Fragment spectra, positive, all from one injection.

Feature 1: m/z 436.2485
STRONG (>30%): 91.0549 [C7H7+] 117.0703 [C9H9+] 119.0859 [C9H11+] 120.0812 [C8H10N+] 145.1014 [C11H13+] 173.0965 [C12H13O+] 235.1477 [C18H19+] 292.1699 [C20H22NO+] 374.2114 [C25H28NO2+] 400.2259 [C27H30NO2+] 418.2374 [C27H32NO3+] 436.2481 [C27H34NO4+ (precursor)] | MEDIUM (10-30%): 93.0707 [C7H9+] 105.0708 [C8H9+] 109.0654 [C7H9O+] 121.0650 [C8H9O+] 131.0856 [C10H11+] 133.1013 [C10H13+] 135.0806 [C9H11O+] 174.0913 [C11H12NO+] 209.1325 [C16H17+] 225.1635 [C17H21+] 227.1438 [C16H19O+] 240.1388 [C16H18NO+] 252.1385 [C17H18NO+] 266.1537 [C18H20NO+] 382.2163 [C27H28NO+] 392.2238 [C25H30NO3+]
ID: Ion formula probably C27H34NO4+. RT = 247 s

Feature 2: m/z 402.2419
STRONG (>30%): 109.0651 [C7H9O+] 145.1011 [C11H13+] 292.1694 [C20H22NO+] 402.2421 [C27H32NO2+ (precursor)] | MEDIUM (10-30%): 91.0547 [C7H7+] 119.0855 [C9H11+] 120.0810 [C8H10N+] 173.0960 [C12H13O+] 185.1326 [C14H17+] 211.1480 [C16H19+] 358.2159 [C25H28NO+] 384.2321 [C27H30NO+] | WEAK (<10%): 93.0703 [C7H9+] 105.0704 [C8H9+] 117.0698 [C9H9+] 121.0649 [C8H9O+] 131.0854 [C10H11+] 133.1008 [C10H13+] 173.1323 [C13H17+] 174.0911 [C11H12NO+] 237.1627 255.1746 [C18H23O+] 264.1381 [C18H18NO+] 266.1533 [C18H20NO+] 278.1535 [C19H20NO+] 294.1845 [C20H24NO+] 320.2000 [C22H26NO+] 374.2459
ID: Composition C27H32NO2+; not identified further. RT = 248 s

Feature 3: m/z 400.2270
STRONG (>30%): 235.1481 [C18H19+] 382.2157 [C27H28NO+] 400.2273 [C27H30NO2+ (precursor)] | MEDIUM (10-30%): 91.0548 [C7H7+] 109.0652 [C7H9O+] 119.0860 [C9H11+] 120.0811 [C8H10N+] 220.1248 [C17H16+•] 225.1639 [C17H21+] 253.1591 [C18H21O+] 263.1425 [C19H19O+] 266.1534 [C18H20NO+] 372.2328 [C26H30NO+] | WEAK (<10%): 93.0704 [C7H9+] 95.0496 [C6H7O+] 105.0702 [C8H9+] 121.0651 [C8H9O+] 131.0857 [C10H11+] 143.0852 [C11H11+] 159.0807 [C11H11O+] 171.1167 [C13H15+] 174.0915 [C11H12NO+] 193.1017 [C15H13+] 195.1174 [C15H15+] 205.1004 206.1087 207.1172 [C16H15+] 290.1531 [C20H20NO+]
ID: Composition C27H30NO2+; not identified further. RT = 251 s

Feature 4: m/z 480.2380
STRONG (>30%): 91.0549 [C7H7+] 120.0811 [C8H10N+] 145.1012 [C11H13+] 173.0961 [C12H13O+] 292.1694 [C20H22NO+] 418.2376 [C27H32NO3+] | MEDIUM (10-30%): 93.0704 [C7H9+] 105.0703 [C8H9+] 109.0647 [C7H9O+] 117.0700 [C9H9+] 119.0858 [C9H11+] 121.0647 [C8H9O+] 131.0855 [C10H11+] 133.1012 [C10H13+] 174.0909 [C11H12NO+] 235.1485 [C18H19+] 253.1590 [C18H21O+] 266.1536 [C18H20NO+] 400.2262 | WEAK (<10%): 69.0343 [C4H5O+] 107.0860 [C8H11+] 143.0859 [C11H11+] 147.1170 [C11H15+] 173.1327 [C13H17+] 186.0913 [C12H12NO+] 195.1173 [C15H15+] 200.1077 [C13H14NO+] 382.2171 [C27H28NO+]
ID: Ion C28H34NO6+, likely [M+H]+ of C28H33NO6; structure open. Likely class: Isoindoles and derivatives. RT = 253 s.
Structure candidates for C28H33NO6 [M+H]+, most likely first: CC1=CC2C=CCC(C)C(=O)C(C)(O)C=COC(=O)OC23C(=O)NC(Cc2ccccc2)C3C1C (in silico): 0.06; C=C1C(C)C2C(Cc3ccccc3)NC(=O)C23OC(=O)OCC=C(C)C(=O)C(C)CC=CC3C1O (in silico): 0.04; none of these: 0.90

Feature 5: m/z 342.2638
STRONG (>30%): 81.0706 [C6H9+] 95.0861 [C7H11+] 342.2637 [C19H36NO4+ (precursor)] | MEDIUM (10-30%): 67.0551 [C5H7+] 104.0710 [C4H10NO2+] 109.1015 [C8H13+] 193.1951 [C14H25+] | WEAK (<10%): 53.0394 55.0550 69.0707 [C5H9+] 79.0547 81.0342 [C5H5O+] 83.0861 [C6H11+] 97.1017 [C7H13+] 122.0814 [C4H12NO3+] 123.1169 [C9H15+] 137.1321 [C10H17+] 221.1904 [C15H25O+] 324.2527 [C19H34NO3+]
ID: Composition C19H36NO4+; not identified further. RT = 253 s

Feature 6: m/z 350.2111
STRONG (>30%): 119.0858 [C9H11+] 145.1011 [C11H13+] 350.2117 [C23H28NO2+ (precursor)] | MEDIUM (10-30%): 91.0549 [C7H7+] 105.0706 [C8H9+] 120.0808 [C8H10N+] 133.1014 [C10H13+] 173.0960 [C12H13O+] 177.1273 [C12H17O+] 185.1329 [C14H17+] 266.1537 [C18H20NO+] 292.1691 [C20H22NO+] 322.2164 [C22H28NO+] | WEAK (<10%): 69.0703 [C5H9+] 79.0545 [C6H7+] 93.0704 [C7H9+] 95.0862 [C7H11+] 107.0858 [C8H11+] 146.0600 [C9H8NO+] 157.1011 [C12H13+] 172.0754 [C11H10NO+] 174.0914 [C11H12NO+] 175.1479 [C13H19+] 200.1074 [C13H14NO+] 203.1425 [C14H19O+] 280.1696 [C19H22NO+] 307.2038 332.1999 [C23H26NO+]
ID: Composition C23H28NO2+; not identified further. RT = 254 s

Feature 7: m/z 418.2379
STRONG (>30%): 120.0814 [C8H10N+] 145.1016 [C11H13+] 173.0965 [C12H13O+] 292.1701 [C20H22NO+] 400.2298 [C27H30NO2+] 418.2383 [C27H32NO3+ (precursor)] | MEDIUM (10-30%): 91.0550 [C7H7+] 119.0861 [C9H11+] 174.0917 [C11H12NO+] | WEAK (<10%): 91.9704 93.0708 [C7H9+] 105.0709 [C8H9+] 117.0705 [C9H9+] 121.0654 [C8H9O+] 130.0781 [C10H10+•] 133.1016 [C10H13+] 138.1776 147.1167 [C11H15+] 162.0921 [C10H12NO+] 169.1023 [C13H13+] 195.1167 [C15H15+] 197.1322 [C15H17+] 200.1077 [C13H14NO+] 225.1634 [C17H21+] 235.1483 [C18H19+] 253.1591 [C18H21O+] 266.1530 280.1692 [C19H22NO+]
ID: Composition C27H32NO3+; not identified further. RT = 256 s

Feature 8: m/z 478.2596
STRONG (>30%): 109.0651 [C7H9O+] 294.1851 [C20H24NO+] | MEDIUM (10-30%): 120.0809 [C8H10N+] 147.1169 [C11H15+] 337.2724 | WEAK (<10%): 67.0581 91.0550 [C7H7+] 92.0872 93.0703 [C7H9+] 109.1007 [C8H13+] 119.0854 [C9H11+] 145.1015 [C11H13+] 223.8852 402.2407 448.1762
ID: Composition C29H36NO5+; not identified further. RT = 264 s.
Structure candidates for C29H35NO5 [M+H]+, most likely first: Cytochalasin A, C=C1C(C)C2C(Cc3ccccc3)NC(=O)C23OC(=O)C=CC(=O)CCCC(C)CC=CC3C1O: 0.09; COC(=O)OC12C(=O)NC(Cc3ccccc3)C1C(C)C(C)=CC2C=CCC(C)c1ccc(C)o1 (in silico): 0.03; none of these: 0.88

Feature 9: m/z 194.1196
STRONG (>30%): 135.0455 [C8H7O2+] 194.1194 [C11H16NO2+ (precursor)] | MEDIUM (10-30%): 58.0666 | WEAK (<10%): 107.0504 [C7H7O+]
ID: Composition C11H16NO2+; not identified further. RT = 266 s

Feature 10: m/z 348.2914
STRONG (>30%): 88.0768 [C4H10NO+] 348.2925 [C22H38NO2+ (precursor)] | MEDIUM (10-30%): 67.0553 [C5H7+] 80.0506 [C5H6N+] 81.0710 [C6H9+] 86.0612 [C4H8NO+] 95.0867 [C7H11+] | WEAK (<10%): 68.9678 69.0711 [C5H9+] 70.0297 70.0665 72.0260 79.0556 93.0709 [C7H9+] 107.0864 [C8H11+] 109.1024 [C8H13+] 114.0559 [C5H8NO2+] 121.1021 [C9H13+] 135.1173 136.1055 149.1337 156.1031 [C8H14NO2+] 184.1331
ID: Composition C22H38NO2+; not identified further. Likely class: Oxazinanes. RT = 267 s

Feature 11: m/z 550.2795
STRONG (>30%): 474.2648 550.2825 [C30H41NNaO7+ (precursor)] | MEDIUM (10-30%): 365.1980 [C20H29O6+] | WEAK (<10%): 104.1081 [C5H14NO+] 240.1004 368.1854 383.2069 418.2389 430.2008 456.2561 [C30H34NO3+]
ID: Ion C30H41NNaO7+, likely [M+Na]+ of C30H41NO7; structure open. RT = 269 s

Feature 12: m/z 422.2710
STRONG (>30%): 91.0552 [C7H7+] 119.0864 [C9H11+] 120.0817 [C8H10N+] 172.0765 [C11H10NO+] 386.2493 [C27H32NO+] 404.2600 [C27H34NO2+] 422.2707 [C27H36NO3+ (precursor)] | MEDIUM (10-30%): 93.0710 [C7H9+] 95.0864 [C7H11+] 105.0709 [C8H9+] 107.0864 [C8H11+] 109.1020 [C8H13+] 121.0658 [C8H9O+] 121.1018 [C9H13+] 133.1017 [C10H13+] 145.1021 [C11H13+] 146.0608 [C9H8NO+] 174.0921 [C11H12NO+] 239.1796 [C18H23+] 254.1551 [C17H20NO+] 266.1556 [C18H20NO+] 280.1698 [C19H22NO+] 292.1714 [C20H22NO+] | WEAK (<10%): 117.0707 [C9H9+] 125.0972 [C8H13O+] 131.0863 [C10H11+] 159.1179 [C12H15+] 268.1707 [C18H22NO+]
ID: Composition C27H36NO3+; not identified further. RT = 272 s

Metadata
Organism or sample type: Solanum tuberosum
Instrument: Orbitrap
Extract: methanol with 1% acetic acid
Material: tuber skin (periderm)
